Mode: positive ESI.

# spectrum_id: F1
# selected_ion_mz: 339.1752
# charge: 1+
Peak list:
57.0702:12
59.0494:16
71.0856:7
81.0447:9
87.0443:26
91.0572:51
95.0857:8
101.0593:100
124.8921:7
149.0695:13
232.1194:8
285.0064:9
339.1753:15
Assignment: Likely formula C16H28O6 ([M+Na]+, ion C16H28NaO6+). Class: Fatty Acyls. Another ion of the same compound would help confirm this. Confidence 0.91. Retention 990 s.
Fragment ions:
  57.0702 C4H9+
  59.0494 C3H7O+
  71.0856 C5H11+
  87.0443 C4H7O2+
  95.0857 C7H11+
  101.0593 C5H9O2+
  339.1753 C16H28NaO6+ (precursor)

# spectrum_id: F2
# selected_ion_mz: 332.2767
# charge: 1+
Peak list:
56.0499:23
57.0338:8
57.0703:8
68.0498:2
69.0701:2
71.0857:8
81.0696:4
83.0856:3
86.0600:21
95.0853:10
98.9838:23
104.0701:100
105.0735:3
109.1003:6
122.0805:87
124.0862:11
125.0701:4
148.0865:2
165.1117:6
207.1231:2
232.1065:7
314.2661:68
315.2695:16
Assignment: Likely formula C18H37NO4 ([M+H]+, ion C18H38NO4+). Class: Fatty Acyls. Confidence 0.99. Retention 1033 s.
Fragment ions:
  56.0499 C3H6N+
  57.0338 C3H5O+
  57.0703 C4H9+
  71.0857 C5H11+
  86.0600 C4H8NO+
  95.0853 C7H11+
  104.0701 C4H10NO2+
  109.1003 C8H13+
  122.0805 C4H12NO3+
  165.1117 C7H17O4+
  314.2661 C18H36NO3+
Candidates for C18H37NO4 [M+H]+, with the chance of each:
  CCCCCCCCCCCCCC(=O)OCC(N)(CO)CO (in silico), p=0.06
  CCCCCCCCCCCCCC(=O)NC(CO)(CO)CO, p=0.06
  something else, p=0.88

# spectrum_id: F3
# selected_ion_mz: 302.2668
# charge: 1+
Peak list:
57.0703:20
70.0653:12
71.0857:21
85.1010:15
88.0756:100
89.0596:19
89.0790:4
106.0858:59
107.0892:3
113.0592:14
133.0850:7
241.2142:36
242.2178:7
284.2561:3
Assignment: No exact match. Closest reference: Lauryl diethanolamide, CCCCCCCCCCCC(=O)N(CCO)CCO ([M+H]+ 288.2533), shifted by +14.0157 (+CH2). Formula C17H35NO3, [M+H]+. Likely change: one more CH2 (methylated form or homolog). The link is tentative. Retention 957 s.
Fragment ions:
  57.0703 C4H9+
  70.0653 C4H8N+
  71.0857 C5H11+
  85.1010 C6H13+
  88.0756 C4H10NO+
  106.0858 C4H12NO2+
  241.2142 C15H29O2+
  284.2561 C17H34NO2+

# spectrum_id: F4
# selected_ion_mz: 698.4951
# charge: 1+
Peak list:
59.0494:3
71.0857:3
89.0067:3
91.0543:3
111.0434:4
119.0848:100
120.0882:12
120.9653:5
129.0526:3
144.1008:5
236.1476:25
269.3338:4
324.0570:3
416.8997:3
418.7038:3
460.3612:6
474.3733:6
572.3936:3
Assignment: Fragments are those of a DGTS or DGTA betaine lipid. Mass fits DGTS 32:7, C42H67NO7, as [M+H]+. Retention 985 s.
Fragment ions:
  119.0848 C9H11+
  144.1008 C7H14NO2+
  236.1476 C10H22NO5+
  460.3612 C25H50NO6+

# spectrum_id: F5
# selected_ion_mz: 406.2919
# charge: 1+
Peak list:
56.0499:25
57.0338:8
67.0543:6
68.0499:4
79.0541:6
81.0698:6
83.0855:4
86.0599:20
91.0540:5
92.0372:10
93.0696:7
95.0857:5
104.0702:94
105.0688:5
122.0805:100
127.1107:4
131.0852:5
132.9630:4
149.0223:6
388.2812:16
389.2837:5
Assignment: Composition C24H40NO4+; not identified further. Confidence 0.98. Retention 1023 s.
Fragment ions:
  56.0499 C3H6N+
  57.0338 C3H5O+
  67.0543 C5H7+
  68.0499 C4H6N+
  79.0541 C6H7+
  81.0698 C6H9+
  83.0855 C6H11+
  86.0599 C4H8NO+
  91.0540 C7H7+
  93.0696 C7H9+
  95.0857 C7H11+
  104.0702 C4H10NO2+
  105.0688 C8H9+
  122.0805 C4H12NO3+
  131.0852 C10H11+
  149.0223 C8H5O3+
  388.2812 C24H38NO3+

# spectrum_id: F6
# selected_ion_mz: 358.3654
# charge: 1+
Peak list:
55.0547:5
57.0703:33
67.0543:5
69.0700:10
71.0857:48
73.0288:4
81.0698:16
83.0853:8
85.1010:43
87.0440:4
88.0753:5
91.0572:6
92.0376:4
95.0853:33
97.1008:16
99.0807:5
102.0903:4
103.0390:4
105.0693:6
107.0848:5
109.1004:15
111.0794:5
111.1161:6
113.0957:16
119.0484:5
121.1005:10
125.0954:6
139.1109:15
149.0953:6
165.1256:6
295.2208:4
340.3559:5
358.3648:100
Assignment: Likely formula C22H44O2 ([M+NH4]+, ion C22H48NO2+). Class: Fatty Acyls. Confidence 0.76. Retention 961 s.
Fragment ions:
  55.0547 C4H7+
  57.0703 C4H9+
  67.0543 C5H7+
  69.0700 C5H9+
  71.0857 C5H11+
  73.0288 C3H5O2+
  81.0698 C6H9+
  83.0853 C6H11+
  85.1010 C6H13+
  87.0440 C4H7O2+
  95.0853 C7H11+
  97.1008 C7H13+
  99.0807 C6H11O+
  107.0848 C8H11+
  109.1004 C8H13+
  111.0794 C7H11O+
  111.1161 C8H15+
  113.0957 C7H13O+
  121.1005 C9H13+
  125.0954 C8H13O+
  139.1109 C9H15O+
  340.3559 C22H46NO+
  358.3648 C22H48NO2+ (precursor)

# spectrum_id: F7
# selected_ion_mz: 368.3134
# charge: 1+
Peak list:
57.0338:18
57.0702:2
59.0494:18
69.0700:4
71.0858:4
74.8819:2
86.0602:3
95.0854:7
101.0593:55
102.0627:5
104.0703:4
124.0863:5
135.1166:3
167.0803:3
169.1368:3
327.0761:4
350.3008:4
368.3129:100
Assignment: Composition C22H42NO3+; not identified further. Confidence 0.97. Retention 976 s.
Fragment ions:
  57.0338 C3H5O+
  57.0702 C4H9+
  59.0494 C3H7O+
  69.0700 C5H9+
  71.0858 C5H11+
  86.0602 C4H8NO+
  95.0854 C7H11+
  101.0593 C5H9O2+
  104.0703 C4H10NO2+
  135.1166 C10H15+
  368.3129 C22H42NO3+ (precursor)

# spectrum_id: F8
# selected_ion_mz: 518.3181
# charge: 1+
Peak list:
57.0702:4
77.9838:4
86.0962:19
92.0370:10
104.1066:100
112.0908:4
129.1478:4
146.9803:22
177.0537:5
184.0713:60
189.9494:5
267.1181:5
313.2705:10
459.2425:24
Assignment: Level 3: C24H50NO7P | [M+Na]+ | LPC 16:0 or isomer. The spectrum gives chain length, not branching or attachment site. Compound class: lysophosphatidylcholine. Retention 984 s.
Fragment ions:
  57.0702 C4H9+
  86.0962 C5H12N+
  104.1066 C5H14NO+
  146.9803 C2H5NaO4P+
  313.2705 C19H37O3+

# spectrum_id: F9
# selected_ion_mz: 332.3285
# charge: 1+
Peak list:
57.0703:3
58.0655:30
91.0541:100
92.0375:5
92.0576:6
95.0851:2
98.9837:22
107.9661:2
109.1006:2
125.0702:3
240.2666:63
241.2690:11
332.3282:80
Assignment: [M]+ of C23H42N: Benzyl-dimethyl-tetradecylammonium, CCCCCCCCCCCCCC[N+](C)(C)Cc1ccccc1, or an isomer much like it. Class: Benzene and substituted derivatives. Confidence 0.95. Retention 943 s.
Fragment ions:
  58.0655 C3H8N+
  91.0541 C7H7+
  240.2666 C16H34N+
  332.3282 C23H42N+ (precursor)
Candidates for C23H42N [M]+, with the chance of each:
  Benzyl-dimethyl-tetradecylammonium, CCCCCCCCCCCCCC[N+](C)(C)Cc1ccccc1, p=0.95
  something else, p=0.05

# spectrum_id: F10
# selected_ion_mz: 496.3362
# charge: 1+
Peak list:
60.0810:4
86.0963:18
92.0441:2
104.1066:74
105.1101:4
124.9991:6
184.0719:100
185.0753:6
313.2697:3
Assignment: Lipid: LPC 16:0 (C24H50NO7P, [M+H]+). Retention 986 s.
Fragment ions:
  60.0810 C3H10N+
  86.0963 C5H12N+
  104.1066 C5H14NO+
  124.9991 C2H6O4P+
  184.0719 C5H15NO4P+

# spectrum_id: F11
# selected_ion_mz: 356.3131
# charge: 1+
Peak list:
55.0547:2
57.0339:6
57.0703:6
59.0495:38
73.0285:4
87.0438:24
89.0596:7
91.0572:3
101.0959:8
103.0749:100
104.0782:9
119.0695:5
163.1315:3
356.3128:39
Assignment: Tentative composition C21H42NO3+. Confidence 0.84. Retention 970 s.
Fragment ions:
  57.0339 C3H5O+
  57.0703 C4H9+
  59.0495 C3H7O+
  73.0285 C3H5O2+
  87.0438 C4H7O2+
  101.0959 C6H13O+
  103.0749 C5H11O2+
  119.0695 C5H11O3+
  356.3128 C21H42NO3+ (precursor)

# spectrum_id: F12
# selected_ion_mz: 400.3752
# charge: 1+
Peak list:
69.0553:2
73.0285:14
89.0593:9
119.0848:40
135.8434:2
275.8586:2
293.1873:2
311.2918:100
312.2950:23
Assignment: Composition C24H50NO3+; not identified further. Confidence 0.99. Retention 1001 s.
Fragment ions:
  73.0285 C3H5O2+
  119.0848 C9H11+
  311.2918 C20H39O2+

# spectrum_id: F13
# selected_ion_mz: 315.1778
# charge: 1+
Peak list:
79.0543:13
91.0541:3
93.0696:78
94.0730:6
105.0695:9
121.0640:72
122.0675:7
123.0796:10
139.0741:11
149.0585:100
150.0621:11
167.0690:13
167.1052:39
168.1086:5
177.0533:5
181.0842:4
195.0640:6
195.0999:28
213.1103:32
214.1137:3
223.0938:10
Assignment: Likely formula C16H26O6 ([M+H]+, ion C16H27O6+). Confidence 0.91. Retention 973 s.
Fragment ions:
  79.0543 C6H7+
  93.0696 C7H9+
  105.0695 C8H9+
  121.0640 C8H9O+
  123.0796 C8H11O+
  139.0741 C8H11O2+
  149.0585 C9H9O2+
  167.0690 C9H11O3+
  167.1052 C10H15O2+
  195.0999 C11H15O3+
  213.1103 C11H17O4+

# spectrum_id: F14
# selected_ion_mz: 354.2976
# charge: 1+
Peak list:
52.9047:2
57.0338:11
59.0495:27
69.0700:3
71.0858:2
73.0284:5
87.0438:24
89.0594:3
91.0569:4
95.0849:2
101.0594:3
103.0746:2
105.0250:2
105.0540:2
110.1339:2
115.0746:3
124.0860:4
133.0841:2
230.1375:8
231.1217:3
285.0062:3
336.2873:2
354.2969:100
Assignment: Composition C21H40NO3+; not identified further. Confidence 0.98. Retention 955 s.
Fragment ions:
  57.0338 C3H5O+
  59.0495 C3H7O+
  69.0700 C5H9+
  71.0858 C5H11+
  73.0284 C3H5O2+
  87.0438 C4H7O2+
  95.0849 C7H11+
  101.0594 C5H9O2+
  103.0746 C5H11O2+
  105.0540 C4H9O3+
  115.0746 C6H11O2+
  336.2873 C21H38NO2+
  354.2969 C21H40NO3+ (precursor)

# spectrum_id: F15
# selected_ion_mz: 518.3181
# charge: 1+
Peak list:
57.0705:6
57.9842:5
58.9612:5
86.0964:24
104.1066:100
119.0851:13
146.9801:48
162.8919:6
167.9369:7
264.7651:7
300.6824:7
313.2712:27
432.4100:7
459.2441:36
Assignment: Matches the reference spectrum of LPC 16:0: C24H50NO7P, ion [M+Na]+. Branching and the place of the chain on the backbone are not determined. Class: lysophosphatidylcholine. Retention 963 s.
Fragment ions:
  86.0964 C5H12N+
  104.1066 C5H14NO+
  146.9801 C2H5NaO4P+
  313.2712 C19H37O3+

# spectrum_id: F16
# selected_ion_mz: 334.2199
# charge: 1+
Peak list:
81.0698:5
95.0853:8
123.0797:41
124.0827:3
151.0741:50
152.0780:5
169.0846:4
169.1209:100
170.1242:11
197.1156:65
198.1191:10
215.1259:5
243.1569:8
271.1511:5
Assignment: Likely formula C16H28O6 ([M+NH4]+, ion C16H32NO6+). Class: Fatty Acyls. Confidence 0.98. Retention 988 s.
Fragment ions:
  81.0698 C6H9+
  95.0853 C7H11+
  123.0797 C8H11O+
  151.0741 C9H11O2+
  169.1209 C10H17O2+
  215.1259 C11H19O4+
  243.1569 C13H23O4+

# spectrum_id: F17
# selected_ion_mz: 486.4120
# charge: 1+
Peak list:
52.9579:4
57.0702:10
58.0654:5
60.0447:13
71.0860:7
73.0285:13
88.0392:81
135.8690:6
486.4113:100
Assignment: Precursor ion composition C28H56NO5+; no structure assigned. Retention 966 s.
Fragment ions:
  57.0702 C4H9+
  58.0654 C3H8N+
  60.0447 C2H6NO+
  71.0860 C5H11+
  73.0285 C3H5O2+
  88.0392 C3H6NO2+
  486.4113 C28H56NO5+ (precursor)

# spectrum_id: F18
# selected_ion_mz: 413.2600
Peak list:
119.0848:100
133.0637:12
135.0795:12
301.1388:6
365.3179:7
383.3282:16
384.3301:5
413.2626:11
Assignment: Unknown. Retention 956 s.

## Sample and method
Species: Theonella swinhoei
MS platform: Q Exactive
Study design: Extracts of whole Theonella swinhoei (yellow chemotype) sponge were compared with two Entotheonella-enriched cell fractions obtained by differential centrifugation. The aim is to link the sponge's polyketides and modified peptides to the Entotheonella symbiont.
Strain: yellow chemotype
Study: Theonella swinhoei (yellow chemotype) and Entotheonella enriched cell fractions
